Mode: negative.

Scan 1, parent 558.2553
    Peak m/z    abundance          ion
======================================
     498.234           64 C24H36NO10- loss of C2H4O2
     318.171            7 C18H24NO4-
     274.181            8 C17H24NO2-
     179.056           10   C6H11O6-
     161.046            3
     119.035            7    C4H7O4-
     113.024            5    C5H5O3-
     101.024            9    C4H5O3-
      89.024           17    C3H5O3-
      85.029            4
      73.029            5    C3H5O2-
      71.014           16    C3H3O2-
      61.988            4
      59.014          100    C2H3O2-
Annotation: Ion formula C26H40NO12-; adduct and structure open. Energy setting: 27.5.

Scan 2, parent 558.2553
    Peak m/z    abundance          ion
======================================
     558.263            2
     498.235           47 C24H36NO10- loss of C2H4O2
     318.172            2
     274.181            5 C17H24NO2-
     161.046            3
     119.035            5    C4H7O4-
     113.024            4
     101.024            6    C4H5O3-
      89.024            9    C3H5O3-
      85.030            2
      73.029            3
      71.014           12    C3H3O2-
      59.014          100    C2H3O2-
Annotation: Ion formula C26H40NO12-; adduct and structure open. Energy setting: 27.5.

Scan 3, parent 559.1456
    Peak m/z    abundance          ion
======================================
     397.114           41 C18H21O10- loss of C9H6O3
     223.061           23  C11H11O5-
     191.056           10   C7H11O6-
     173.046          100    C7H9O5-
     164.048           15   C9H8O3-•
     155.035            5    C7H7O4-
     149.024           16    C8H5O3-
     137.025            4    C7H5O3-
     111.045            4    C6H7O2-
      96.960            4
      93.035           24     C6H5O-
      71.014            4
      61.988            6
      59.014            4    C2H3O2-
Annotation: C27H27O13-; most likely C27H28O13 as [M-H]-. No structure assigned. Energy setting: 27.5.
Ranked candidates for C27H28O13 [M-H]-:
- 5-O-caffeoyl-4-O-sinapoylquinic acid, COc1cc(C=CC(=O)OC2C(O)CC(O)(C(=O)O)CC2OC(=O)C=Cc2ccc(O)c(O)c2)cc(OC)c1O 0.27
- COc1cc(C=CC(=O)OC2CC(O)(C(=O)O)CC(O)C2OC(=O)C=Cc2ccc(O)c(O)c2)cc(OC)c1O (in silico) 0.09
- COc1cc(C=CC(=O)OC2(C(=O)O)CC(O)C(O)C(OC(=O)C=Cc3ccc(O)c(O)c3)C2)cc(OC)c1O 0.05
- COc1cc(C=CC(=O)OC2CC(O)(C(=O)O)CC(OC(=O)C=Cc3ccc(O)c(O)c3)C2O)cc(OC)c1O (in silico) 0.03
- something else 0.56

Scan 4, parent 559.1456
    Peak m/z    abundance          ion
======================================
     559.144           53 C27H27O13- (precursor)
     397.092           41 C21H17O8- loss of C6H10O5
     379.082           25 C21H15O7- loss of C6H12O6
     361.072           21 C21H13O6- loss of C6H14O7
     215.071           18  C13H11O3-
     178.999           65
     152.012           27   C7H4O4-•
     151.004          100
     139.040           18    C7H7O3-
     107.014           21
     101.024           23    C4H5O3-
      89.024           21    C3H5O3-
      71.014           28    C3H3O2-
      59.014           90    C2H3O2-
Annotation: C27H27O13-; most likely C27H28O13 as [M-H]-. No structure assigned. Energy setting: 27.5.

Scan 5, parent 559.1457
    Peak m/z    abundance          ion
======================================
     367.081           53 C20H15O7- loss of C7H12O6
     281.082           72  C17H13O4-
     223.061           80  C11H11O5-
     191.056           61   C7H11O6-
     179.035           68    C9H7O4-
     173.061           67   C11H9O2-
     173.046           87    C7H9O5-
     164.048           42   C9H8O3-•
     159.045          100   C10H7O2-
     158.037           76  C10H6O2-•
     149.024           55    C8H5O3-
     135.045           67    C8H7O2-
     123.045           55    C7H7O2-
      61.988           55
Annotation: Ion formula C27H27O13-; adduct and structure open. Energy setting: 27.5.

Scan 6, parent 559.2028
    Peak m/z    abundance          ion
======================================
     559.209           11 C25H35O14- (precursor)
     445.171           60 C20H29O11- loss of C5H6O3
     221.067           23   C8H13O7-
     179.056          100   C6H11O6-
     161.046           26    C6H9O5-
     139.040           61    C7H7O3-
     119.035           32    C4H7O4-
     113.024           42    C5H5O3-
     101.024           58    C4H5O3-
      89.024           82    C3H5O3-
      85.029           14    C4H5O2-
      73.029           17    C3H5O2-
      71.014           70    C3H3O2-
      59.014           87    C2H3O2-
Annotation: Ion formula probably C25H35O14-. Energy setting: 27.5.

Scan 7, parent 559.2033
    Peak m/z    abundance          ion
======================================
     559.203          100 C25H35O14- (precursor)
     523.219            5
     515.223            3
     267.124            4  C14H19O5-
     261.134            6  C12H21O6-
     243.123            7  C12H19O5-
     199.134            5  C11H19O3-
     181.123            3  C11H17O2-
     153.019           23    C7H5O4-
     152.011           51   C7H4O4-•
     109.030           28    C6H5O2-
     108.022           33   C6H4O2-•
      61.988            4
      59.014            4    C2H3O2-
Annotation: C25H35O14-; most likely C25H36O14 as [M-H]-. No structure assigned. Energy setting: 27.5.

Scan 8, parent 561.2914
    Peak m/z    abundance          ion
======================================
     518.304            3
     517.301          100 C26H45O10- loss of CO2
     475.291           15 C24H43O9- loss of C3H2O3
     457.280            7 C24H41O8- loss of C3H4O4
     313.238            8  C18H33O4-
     297.243            4  C18H33O3-
     295.228           11  C18H31O3-
     113.024            5    C5H5O3-
     101.025           10    C4H5O3-
      89.024            5    C3H5O3-
      85.030            4    C4H5O2-
      73.030            9    C3H5O2-
      71.014           11    C3H3O2-
      59.014           33    C2H3O2-
Annotation: Ion formula C27H45O12-; adduct and structure open. Energy setting: 27.5.

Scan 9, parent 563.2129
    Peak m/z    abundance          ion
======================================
     503.192           20 C26H31O10- loss of C2H4O2
     341.139           51  C20H21O5-
     205.087           11  C12H13O3-
     190.063           11 C11H10O3-•
     189.056           10   C11H9O3-
     161.046           15    C6H9O5-
     113.024           27    C5H5O3-
     101.024           52    C4H5O3-
      89.024           16    C3H5O3-
      85.029           11    C4H5O2-
      83.014           17    C4H3O2-
      73.029           63    C3H5O2-
      71.014           40    C3H3O2-
      59.014          100    C2H3O2-
Annotation: Ion formula C28H35O12-; adduct and structure open. Energy setting: 27.5.

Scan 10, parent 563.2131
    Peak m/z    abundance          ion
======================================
     563.214           34 C28H35O12- (precursor)
     521.333           22
     503.323           78
     389.160           22 C21H25O7- loss of C7H10O5
     191.056           78   C7H11O6-
     173.046           52    C7H9O5-
     113.024           14    C5H5O3-
     101.024           19    C4H5O3-
      93.035           29     C6H5O-
      87.009           17    C3H3O3-
      85.029           23    C4H5O2-
      73.029           11    C3H5O2-
      71.014           32    C3H3O2-
      59.014          100    C2H3O2-
Annotation: C28H35O12-; most likely C28H36O12 as [M-H]-. No structure assigned. Energy setting: 27.5.

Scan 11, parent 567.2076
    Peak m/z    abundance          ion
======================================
     567.211            2 C27H35O13- (precursor)
     405.155           34 C21H25O8- loss of C6H10O5
     243.102          100  C15H15O3-
     137.061           84    C8H9O2-
      81.035           12     C5H5O-
      71.014            2
      59.014            3
Annotation: C27H35O13-; most likely C27H36O13 as [M-H]-. No structure assigned. Energy setting: 27.5.

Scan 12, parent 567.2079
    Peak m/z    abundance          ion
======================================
     567.210            4 C27H35O13- (precursor)
     405.155           26 C21H25O8- loss of C6H10O5
     244.106            2
     243.102          100  C15H15O3-
     242.095            7
     165.055            2
     151.040            6    C8H7O3-
     137.061           77    C8H9O2-
     123.045            2
      81.035           10     C5H5O-
Annotation: C27H35O13-; most likely C27H36O13 as [M-H]-. No structure assigned. Energy setting: 27.5.

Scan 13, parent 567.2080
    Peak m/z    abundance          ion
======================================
     405.155           14 C21H25O8- loss of C6H10O5
     244.106            3
     243.102          100  C15H15O3-
     137.061           30    C8H9O2-
     122.037           10   C7H6O2-•
     106.042            3
Annotation: C27H35O13-; most likely C27H36O13 as [M-H]-. No structure assigned. Energy setting: 27.5.

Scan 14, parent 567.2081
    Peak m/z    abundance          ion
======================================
     301.145            7  C18H21O4-
     273.113           15  C16H17O4-
     229.087            7  C14H13O3-
     161.046           10    C6H9O5-
     139.040            7    C7H7O3-
     113.025           17    C5H5O3-
     101.024           34    C4H5O3-
      89.024           12    C3H5O3-
      85.029            9    C4H5O2-
      83.014            9    C4H3O2-
      73.029           35    C3H5O2-
      71.014           25    C3H3O2-
      61.988           12
      59.014          100    C2H3O2-
Annotation: Ion formula C27H35O13-; adduct and structure open. Energy setting: 27.5.

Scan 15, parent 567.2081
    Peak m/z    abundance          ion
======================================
     567.208           38 C27H35O13- (precursor)
     405.155            9 C21H25O8- loss of C6H10O5
     243.102          100  C15H15O3-
     161.046            3
     137.061           40    C8H9O2-
     122.037           17   C7H6O2-•
     119.035            3
     113.024            5    C5H5O3-
     106.042            4
     101.024            9    C4H5O3-
      89.024            9    C3H5O3-
      85.029            4
      71.014           14    C3H3O2-
      59.014           16    C2H3O2-
Annotation: C27H35O13-; most likely C27H36O13 as [M-H]-. No structure assigned. Class: Stilbenes. Energy setting: 27.5.

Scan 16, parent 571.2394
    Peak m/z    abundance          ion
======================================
     527.248            5 C26H39O11- loss of CO2
     485.239            4 C24H37O10- loss of C3H2O3
     423.239            7 C23H35O7- loss of C4H4O6
     235.119            6  C10H19O6-
     205.123            8  C13H17O2-
     187.113           24   C13H15O-
     161.133            6    C12H17-
     139.040            3
     101.025            5    C4H5O3-
      84.951           14
      82.954            3
      71.014            4
      61.988           13
      59.014          100    C2H3O2-
Annotation: Ion formula C27H39O13-; adduct and structure open. Energy setting: 27.5.

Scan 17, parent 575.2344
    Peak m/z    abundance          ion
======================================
     575.231           31 C26H39O14- (precursor)
     515.210           18
     471.223           18 C23H35O10- loss of C3H4O4
     283.103           97  C10H19O9-
     205.123           52  C13H17O2-
     201.040           24    C8H9O6-
     187.113           21   C13H15O-
     161.134           23    C12H17-
     139.040           38    C7H7O3-
     121.051           15    C4H9O4-
     101.024           25    C4H5O3-
      89.024           22    C3H5O3-
      71.014           29    C3H3O2-
      59.014          100    C2H3O2-
Annotation: Ion formula C26H39O14-; adduct and structure open. Energy setting: 27.5.

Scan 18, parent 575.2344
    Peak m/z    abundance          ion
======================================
     533.260            5
     515.250           10
     179.056           28   C6H11O6-
     161.045            9    C6H9O5-
     143.035            4    C6H7O4-
     119.035           17    C4H7O4-
     113.024           26    C5H5O3-
     101.024           20    C4H5O3-
      95.014            4
      89.024           37    C3H5O3-
      85.030            9    C4H5O2-
      73.029            8    C3H5O2-
      71.014           38    C3H3O2-
      59.014          100    C2H3O2-
Annotation: Ion formula C26H39O14-; adduct and structure open. Energy setting: 27.5.

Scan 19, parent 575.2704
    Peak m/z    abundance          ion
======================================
     533.260            8 C25H41O12- loss of C2H2O
     515.250           11 C25H39O11- loss of C2H4O2
     179.056           11   C6H11O6-
     161.046           10    C6H9O5-
     143.035            5    C6H7O4-
     119.035           14    C4H7O4-
     113.024           28    C5H5O3-
     101.024           21    C4H5O3-
      95.014            4
      89.024           31    C3H5O3-
      85.030           10    C4H5O2-
      73.029            9    C3H5O2-
      71.014           37    C3H3O2-
      59.014          100    C2H3O2-
Annotation: Ion formula C27H43O13-; adduct and structure open. Energy setting: 27.5.

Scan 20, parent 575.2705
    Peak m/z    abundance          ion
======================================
     533.260            7 C25H41O12- loss of C2H2O
     515.249           10 C25H39O11- loss of C2H4O2
     179.056           16   C6H11O6-
     161.046            9    C6H9O5-
     143.035            5    C6H7O4-
     119.035           15    C4H7O4-
     113.024           27    C5H5O3-
     101.024           21    C4H5O3-
      95.014            4
      89.024           32    C3H5O3-
      85.030           11    C4H5O2-
      73.029            8    C3H5O2-
      71.014           34    C3H3O2-
      59.014          100    C2H3O2-
Annotation: Ion formula C27H43O13-; adduct and structure open. Energy setting: 27.5.

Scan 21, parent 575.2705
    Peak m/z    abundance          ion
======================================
     283.103           20  C10H19O9-
     205.123           13  C13H17O2-
     201.040           60    C8H9O6-
     161.134            5    C12H17-
     159.030           11    C6H7O5-
     157.051            8    C7H9O4-
     139.040          100    C7H7O3-
     115.040           10    C5H7O3-
     113.061           16    C6H9O2-
     101.024            7    C4H5O3-
      95.050            7     C6H7O-
      89.024            6    C3H5O3-
      71.014            7    C3H3O2-
      59.014           25    C2H3O2-
Annotation: Ion formula C27H43O13-; adduct and structure open. Energy setting: 27.5.

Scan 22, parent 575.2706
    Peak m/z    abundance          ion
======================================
     533.259           23 C25H41O12- loss of C2H2O
     515.249           32 C25H39O11- loss of C2H4O2
     201.040           58    C8H9O6-
     159.030           10    C6H7O5-
     157.051            9    C7H9O4-
     139.040          100    C7H7O3-
     113.061           18    C6H9O2-
     113.025           23    C5H5O3-
     101.024           18    C4H5O3-
      89.024           20    C3H5O3-
      85.029           12    C4H5O2-
      73.029            9    C3H5O2-
      71.014           29    C3H3O2-
      59.014           68    C2H3O2-
Annotation: Ion formula C27H43O13-; adduct and structure open. Energy setting: 27.5.

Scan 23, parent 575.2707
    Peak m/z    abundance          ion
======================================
     533.260           29 C25H41O12- loss of C2H2O
     515.249           60 C25H39O11- loss of C2H4O2
     179.056            7   C6H11O6-
     161.046            9    C6H9O5-
     119.035           13    C4H7O4-
     113.024           31    C5H5O3-
     101.024           25    C4H5O3-
      95.014            5    C5H3O2-
      89.024           31    C3H5O3-
      85.029           17    C4H5O2-
      83.014            4    C4H3O2-
      73.029           11    C3H5O2-
      71.014           45    C3H3O2-
      59.014          100    C2H3O2-
Annotation: Ion formula C27H43O13-; adduct and structure open. Energy setting: 27.5.

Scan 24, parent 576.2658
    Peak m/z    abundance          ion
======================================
     533.260           63 C25H41O12- loss of HNCO
     372.182            9
     179.056           34   C6H11O6-
     161.045           12    C6H9O5-
     143.035            9    C6H7O4-
     119.035           35    C4H7O4-
     113.024           30    C5H5O3-
     101.024           32    C4H5O3-
      95.014            5    C5H3O2-
      89.024           71    C3H5O3-
      85.029           10    C4H5O2-
      73.030            6    C3H5O2-
      71.014           58    C3H3O2-
      59.014          100    C2H3O2-
Annotation: Ion formula probably C26H42NO13-. Energy setting: 27.5.

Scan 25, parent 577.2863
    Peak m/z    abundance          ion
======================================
     533.297          100 C26H45O11- loss of CO2
     491.284            7
     403.036            8
     311.223            9  C18H31O4-
     191.056            6   C7H11O6-
     146.061            7
     113.025            6    C5H5O3-
     101.025           16    C4H5O3-
      96.960           14
      89.024           11    C3H5O3-
      73.029           12    C3H5O2-
      71.014           16    C3H3O2-
      61.988            9
      59.014           41    C2H3O2-
Annotation: C27H45O13-; most likely C27H46O13 as [M-H]-. No structure assigned. Energy setting: 27.5.

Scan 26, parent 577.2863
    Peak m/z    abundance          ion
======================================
     534.300            4
     533.296          100 C26H45O11- loss of CO2
     515.286            5 C26H43O10- loss of CH2O3
     491.285            5 C24H43O10- loss of C3H2O3
     113.025            5    C5H5O3-
     101.024           10    C4H5O3-
      89.024            7    C3H5O3-
      85.029            4
      83.014            3
      82.954            3
      73.029           12    C3H5O2-
      71.014           12    C3H3O2-
      61.988           11
      59.014           86    C2H3O2-
Annotation: Ion formula C27H45O13-; adduct and structure open. Energy setting: 27.5.

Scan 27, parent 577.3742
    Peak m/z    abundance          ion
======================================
     577.374          100 C33H53O8- (precursor)
     503.338           31 C30H47O6- loss of C3H6O2
     485.327           16 C30H45O5- loss of C3H8O3
     471.311            8 C29H43O5- loss of C4H10O3
     401.270            4 C25H37O4- loss of C8H16O4
     327.290            8  C20H39O3-
     193.050            5   C10H9O4-
     175.040           60   C10H7O3-
     161.024           16    C9H5O3-
     160.017           23
     135.045            3    C8H7O2-
     134.037            9   C8H6O2-•
     133.030           34    C8H5O2-
     105.035            8     C7H5O-
Annotation: Ion formula C33H53O8-; adduct and structure open. Class: Cinnamic acids and derivatives. Energy setting: 27.5.

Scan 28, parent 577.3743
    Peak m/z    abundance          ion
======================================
     577.375          100 C33H53O8- (precursor)
     503.338           24 C30H47O6- loss of C3H6O2
     485.326           13 C30H45O5- loss of C3H8O3
     471.309            8
     401.269            5 C25H37O4- loss of C8H16O4
     327.289            9  C20H39O3-
     193.051            5   C10H9O4-
     175.040           59   C10H7O3-
     161.024           19    C9H5O3-
     160.017           28
     135.045            6    C8H7O2-
     134.038           13   C8H6O2-•
     133.030           47    C8H5O2-
     105.035           11     C7H5O-
Annotation: Ion formula C33H53O8-; adduct and structure open. Energy setting: 27.5.

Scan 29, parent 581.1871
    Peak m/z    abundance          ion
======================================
     419.134           26 C21H23O9- loss of C6H10O5
     223.061          100  C11H11O5-
     208.038           33  C10H8O5-•
     195.066           38  C10H11O4-
     193.014           12    C9H5O5-
     179.071            7  C10H11O3-
     165.056           41    C9H9O3-
     164.048           22   C9H8O3-•
     150.032           40   C8H6O3-•
     149.024           31    C8H5O3-
     116.929           11
      71.014            8    C3H3O2-
      61.988            8
      59.014            8    C2H3O2-
Annotation: C27H33O14-; most likely C27H34O14 as [M-H]-. No structure assigned. Energy setting: 27.5.

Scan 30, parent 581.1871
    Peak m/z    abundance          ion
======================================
     581.184           19 C27H33O14- (precursor)
     461.145           21 C23H25O10- loss of C4H8O4
     401.124           23 C21H21O8- loss of C6H12O6
     371.113           73  C20H19O7-
     341.102          100  C19H17O6-
     299.093           19  C17H15O5-
     257.118           16
     239.055           11
     209.045           22   C10H9O5-
     173.061           11   C11H9O2-
     167.035           21    C8H7O4-
     139.040           53    C7H7O3-
      61.988           15
      59.014           13
Annotation: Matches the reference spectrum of 1-[2,4,6-Trihydroxy-3,5-bis(beta-D-glucopyranosyl)phenyl]-3-phenyl-1-propanone. Formula C27H34O14, ion [M-H]-, structure O=C(CCc1ccccc1)c1c(O)c(C2OC(CO)C(O)C(O)C2O)c(O)c(C2OC(CO)C(O)C(O)C2O)c1O. Energy setting: 27.5.

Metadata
Species named by the depositors: Stemona japonica
Instrument: Q Exactive
Study: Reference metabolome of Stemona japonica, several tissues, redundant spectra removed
